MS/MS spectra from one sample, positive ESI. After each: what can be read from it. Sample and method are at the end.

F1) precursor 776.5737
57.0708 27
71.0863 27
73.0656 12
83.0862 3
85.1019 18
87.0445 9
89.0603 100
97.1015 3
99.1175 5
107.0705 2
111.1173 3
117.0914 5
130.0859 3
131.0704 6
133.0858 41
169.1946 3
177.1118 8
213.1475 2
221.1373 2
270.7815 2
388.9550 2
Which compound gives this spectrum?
Ion C38H82NO14+, likely [M+NH4]+ of C38H78O14; structure open. Likely class: Organooxygen compounds. RT 4631 s.
Ranked candidates for C38H78O14 [M+NH4]+: 47% CCCCCCCCCCCCOCCOCCOCCOCCOCCOCCOCCOCCOCCOCCOCCOCCOCCO; 53% none of these
Peak formulas, by exact mass: 57.0708 C4H9+; 71.0863 C5H11+; 73.0656 C4H9O+; 85.1019 C6H13+; 87.0445 C4H7O2+; 89.0603 C4H9O2+; 99.1175 C7H15+; 117.0914 C6H13O2+; 131.0704 C6H11O3+; 133.0858 C6H13O3+; 177.1118 C8H17O4+

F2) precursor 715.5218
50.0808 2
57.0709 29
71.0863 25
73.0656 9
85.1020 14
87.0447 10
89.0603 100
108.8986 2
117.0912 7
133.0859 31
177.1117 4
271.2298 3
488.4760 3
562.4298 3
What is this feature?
Ion C36H75O13+, likely [M+H]+ of C36H74O13; structure open. Likely class: Organooxygen compounds. RT 4634 s.
Ranked candidates for C36H74O13 [M+H]+: 49% CCCCCCCCCCCCOCCOCCOCCOCCOCCOCCOCCOCCOCCOCCOCCOCCO; 51% none of these
Peak formulas, by exact mass: 57.0709 C4H9+; 71.0863 C5H11+; 73.0656 C4H9O+; 85.1020 C6H13+; 87.0447 C4H7O2+; 89.0603 C4H9O2+; 117.0912 C6H13O2+; 133.0859 C6H13O3+

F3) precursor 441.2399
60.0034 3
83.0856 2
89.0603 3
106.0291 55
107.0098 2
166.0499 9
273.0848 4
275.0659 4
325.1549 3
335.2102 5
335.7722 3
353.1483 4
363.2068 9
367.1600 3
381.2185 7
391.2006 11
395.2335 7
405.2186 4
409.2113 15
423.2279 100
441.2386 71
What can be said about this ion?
Best ion formula, uncertain: C25H33N2O5+. RT 4634 s.
Peak formulas, by exact mass: 106.0291 C6H4NO+; 166.0499 C8H8NO3+; 363.2068 C23H27N2O2+ (C2H6O3 lost); 381.2185 C23H29N2O3+ (C2H4O2 lost); 391.2006 C24H27N2O3+ (CH6O2 lost); 395.2335 C24H31N2O3+ (CH2O2 lost); 409.2113 C24H29N2O4+ (CH4O lost); 423.2279 C25H31N2O4+ (H2O lost); 441.2386 C25H33N2O5+ precursor

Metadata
Species: Streptomyces coelicolor
Acquired on: Diones UltiMate 3000
Study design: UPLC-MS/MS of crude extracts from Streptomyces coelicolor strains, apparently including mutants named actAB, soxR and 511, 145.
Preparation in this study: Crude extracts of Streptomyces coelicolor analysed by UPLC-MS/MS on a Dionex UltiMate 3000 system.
Dataset: Streptomyces data August 2019
